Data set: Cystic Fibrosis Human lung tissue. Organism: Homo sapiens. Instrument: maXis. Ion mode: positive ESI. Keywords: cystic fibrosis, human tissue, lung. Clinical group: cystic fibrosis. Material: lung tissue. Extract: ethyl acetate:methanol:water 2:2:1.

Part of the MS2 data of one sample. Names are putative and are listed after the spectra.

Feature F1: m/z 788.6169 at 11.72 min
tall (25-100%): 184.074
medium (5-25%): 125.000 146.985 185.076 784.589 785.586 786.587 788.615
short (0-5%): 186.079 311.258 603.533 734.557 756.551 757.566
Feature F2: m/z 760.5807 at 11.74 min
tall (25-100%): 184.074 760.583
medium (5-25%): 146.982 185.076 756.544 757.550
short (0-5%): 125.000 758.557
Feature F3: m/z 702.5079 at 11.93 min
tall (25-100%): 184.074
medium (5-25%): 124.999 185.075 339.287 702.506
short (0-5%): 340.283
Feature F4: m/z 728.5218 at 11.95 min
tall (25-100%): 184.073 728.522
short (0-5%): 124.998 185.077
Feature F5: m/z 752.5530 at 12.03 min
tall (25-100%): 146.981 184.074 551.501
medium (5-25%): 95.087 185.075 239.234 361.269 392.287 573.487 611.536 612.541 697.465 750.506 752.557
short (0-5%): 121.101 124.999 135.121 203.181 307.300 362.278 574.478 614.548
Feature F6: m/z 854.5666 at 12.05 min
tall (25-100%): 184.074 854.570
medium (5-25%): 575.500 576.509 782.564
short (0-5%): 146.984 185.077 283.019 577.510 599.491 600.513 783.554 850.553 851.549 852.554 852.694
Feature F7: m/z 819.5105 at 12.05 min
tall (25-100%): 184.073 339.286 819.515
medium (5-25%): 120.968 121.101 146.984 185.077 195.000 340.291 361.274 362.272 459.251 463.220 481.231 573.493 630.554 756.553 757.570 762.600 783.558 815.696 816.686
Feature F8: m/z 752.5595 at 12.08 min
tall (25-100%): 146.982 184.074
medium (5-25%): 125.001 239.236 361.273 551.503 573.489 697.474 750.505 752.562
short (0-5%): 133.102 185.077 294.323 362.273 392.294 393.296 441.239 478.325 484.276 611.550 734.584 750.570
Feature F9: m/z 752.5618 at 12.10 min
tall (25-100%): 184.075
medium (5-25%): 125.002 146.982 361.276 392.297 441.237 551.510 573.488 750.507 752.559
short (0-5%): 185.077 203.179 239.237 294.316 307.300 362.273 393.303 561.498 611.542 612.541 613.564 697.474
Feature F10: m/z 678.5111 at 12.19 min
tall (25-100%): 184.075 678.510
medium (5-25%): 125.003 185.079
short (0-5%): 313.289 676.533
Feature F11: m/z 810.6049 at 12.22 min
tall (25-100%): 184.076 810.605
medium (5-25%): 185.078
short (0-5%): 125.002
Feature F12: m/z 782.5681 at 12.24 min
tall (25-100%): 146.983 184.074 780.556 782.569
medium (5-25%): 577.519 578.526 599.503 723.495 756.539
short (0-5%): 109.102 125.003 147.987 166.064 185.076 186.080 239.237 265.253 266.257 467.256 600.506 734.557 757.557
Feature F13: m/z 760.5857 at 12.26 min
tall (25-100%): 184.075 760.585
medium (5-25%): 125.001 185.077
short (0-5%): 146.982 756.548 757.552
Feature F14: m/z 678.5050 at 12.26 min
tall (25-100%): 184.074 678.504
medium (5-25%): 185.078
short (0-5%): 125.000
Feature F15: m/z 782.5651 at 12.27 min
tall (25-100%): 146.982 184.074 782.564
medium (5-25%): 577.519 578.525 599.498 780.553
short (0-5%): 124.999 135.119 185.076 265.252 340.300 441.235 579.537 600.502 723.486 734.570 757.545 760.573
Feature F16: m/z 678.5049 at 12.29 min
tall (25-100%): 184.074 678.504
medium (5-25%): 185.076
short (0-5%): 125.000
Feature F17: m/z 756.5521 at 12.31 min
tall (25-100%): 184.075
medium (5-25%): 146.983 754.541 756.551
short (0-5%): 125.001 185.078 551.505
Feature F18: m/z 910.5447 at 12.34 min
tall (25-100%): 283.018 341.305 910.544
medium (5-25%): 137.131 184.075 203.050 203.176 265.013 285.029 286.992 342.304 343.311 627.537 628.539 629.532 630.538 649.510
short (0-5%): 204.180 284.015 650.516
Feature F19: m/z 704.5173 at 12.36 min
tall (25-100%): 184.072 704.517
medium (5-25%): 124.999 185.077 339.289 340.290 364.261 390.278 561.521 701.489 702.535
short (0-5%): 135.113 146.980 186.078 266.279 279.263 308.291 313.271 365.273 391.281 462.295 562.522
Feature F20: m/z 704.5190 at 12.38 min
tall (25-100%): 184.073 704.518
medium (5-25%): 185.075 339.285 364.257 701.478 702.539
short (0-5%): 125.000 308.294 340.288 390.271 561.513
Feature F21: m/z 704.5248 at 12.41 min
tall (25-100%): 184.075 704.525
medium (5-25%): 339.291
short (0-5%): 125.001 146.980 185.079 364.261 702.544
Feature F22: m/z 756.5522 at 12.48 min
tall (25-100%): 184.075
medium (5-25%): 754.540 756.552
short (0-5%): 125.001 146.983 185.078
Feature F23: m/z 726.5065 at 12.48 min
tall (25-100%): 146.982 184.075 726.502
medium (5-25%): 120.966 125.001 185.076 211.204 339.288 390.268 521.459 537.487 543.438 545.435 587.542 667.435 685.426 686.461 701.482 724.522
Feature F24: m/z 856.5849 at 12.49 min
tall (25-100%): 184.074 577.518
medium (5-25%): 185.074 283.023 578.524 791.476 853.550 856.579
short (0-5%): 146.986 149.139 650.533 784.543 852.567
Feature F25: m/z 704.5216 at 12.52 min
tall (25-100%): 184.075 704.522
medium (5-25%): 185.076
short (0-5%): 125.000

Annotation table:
F1 (788.6169): Likely formula C44H86NO8P ([M+H]+, ion C44H87NO8P+). Likely class: Glycerophospholipids. Estimated probability 0.94.
F2 (760.5807): Likely formula C42H82NO8P ([M+H]+, ion C42H83NO8P+). Likely class: Glycerophospholipids.
F3 (702.5079): PC 30:2, C38H72NO8P, [M+H]+; phosphatidylcholine by its class-specific fragments.
Peaks:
- 339.287 = C21H39O3+
- 340.283 = C20H38NO3+
- 702.506 = C38H73NO8P+ (precursor)
F4 (728.5218): Likely formula C40H74NO8P ([M+H]+, ion C40H75NO8P+). Likely class: Glycerophospholipids. Estimated probability 0.97.
F5 (752.5530): Ion formula C43H79NO7P+; adduct and structure open. Likely class: Glycerophospholipids.
Peaks:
- 95.087 = C7H11+
- 121.101 = C9H13+
- 239.234 = C16H31O+
- 307.300 = C21H39O+
- 362.278 = C19H41NO3P+
- 573.487 = C37H65O4+
- 611.536 = C41H71O3+
- 752.557 = C43H79NO7P+ (precursor)
F6 (854.5666): [M+H]+ of PC 42:10, C50H80NO8P.
F7 (819.5105): Unassigned.
F8 (752.5595): Ion formula C43H79NO7P+; adduct and structure open. Likely class: Glycerophospholipids. Estimated probability 0.93.
Peaks:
- 239.236 = C16H31O+
- 361.273 = C23H37O3+
- 441.239 = C23H38O6P+
- 551.503 = C35H67O4+
- 573.489 = C37H65O4+
- 611.550 = C38H76O3P+
- 752.562 = C43H79NO7P+ (precursor)
F9 (752.5618): Ion formula C43H79NO7P+; adduct and structure open. Likely class: Glycerophospholipids.
Peaks:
- 294.316 = C20H40N+
- 441.237 = C23H38O6P+
- 551.510 = C35H67O4+
- 573.488 = C37H65O4+
- 611.542 = C41H71O3+
- 752.559 = C43H79NO7P+ (precursor)
F10 (678.5111): Lipid: PC 28:0 (C36H72NO8P, [M+H]+).
F11 (810.6049): Lipid: PC 38:4 (C46H84NO8P, [M+H]+).
F12 (782.5681): Ion formula C42H82NNaO8P+; adduct and structure open. Likely class: Glycerophospholipids.
Peaks:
- 723.495 = C39H73NaO8P+ loss of C3H9N
- 782.569 = C42H82NNaO8P+ (precursor)
F13 (760.5857): Likely formula C42H82NO8P ([M+H]+, ion C42H83NO8P+). Likely class: Glycerophospholipids. Estimated probability 0.98.
F14 (678.5050): Likely formula C36H72NO8P ([M+H]+, ion C36H73NO8P+). Likely class: Glycerophospholipids.
F15 (782.5651): Ion formula C42H82NNaO8P+; adduct and structure open. Likely class: Glycerophospholipids. Estimated probability 0.97.
F16 (678.5049): PC 28:0, C36H72NO8P, [M+H]+; phosphatidylcholine by its class-specific fragments. Sum composition; the individual chains are not resolved.
F17 (756.5521): Likely formula C42H78NO8P ([M+H]+, ion C42H79NO8P+). Likely class: Glycerophospholipids. Estimated probability 0.97.
F18 (910.5447): Unknown.
F19 (704.5173): Likely formula C38H74NO8P ([M+H]+, ion C38H75NO8P+). Likely class: Glycerophospholipids.
Peaks:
- 313.271 = C19H37O3+
- 339.289 = C21H39O3+
- 390.278 = C20H41NO4P+
- 562.522 = C36H68NO3+
- 704.517 = C38H75NO8P+ (precursor)
F20 (704.5190): phosphatidylcholine; PC 30:1; C38H74NO8P; [M+H]+.
Peaks:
- 339.285 = C21H39O3+
- 364.257 = C18H39NO4P+
- 704.518 = C38H75NO8P+ (precursor)
F21 (704.5248): Likely formula C38H74NO8P ([M+H]+, ion C38H75NO8P+). Likely class: Glycerophospholipids.
Peaks:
- 339.291 = C21H39O3+
- 704.525 = C38H75NO8P+ (precursor)
F22 (756.5522): Likely formula C42H78NO8P ([M+H]+, ion C42H79NO8P+). Likely class: Glycerophospholipids.
F23 (726.5065): [M+H]+ of PC 32:4, C40H72NO8P.
Peaks:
- 211.204 = C14H27O+
- 339.288 = C21H39O3+
- 521.459 = C33H61O4+
- 537.487 = C34H65O4+
- 587.542 = C39H71O3+
- 667.435 = C37H64O8P+ loss of C3H9N
- 726.502 = C40H73NO8P+ (precursor)
F24 (856.5849): Likely formula C50H82NO8P ([M+H]+, ion C50H83NO8P+). Likely class: Glycerophospholipids. Estimated probability 0.95.
F25 (704.5216): Fragments are those of a phosphatidylcholine. Mass fits PC 30:1, C38H74NO8P, as [M+H]+.
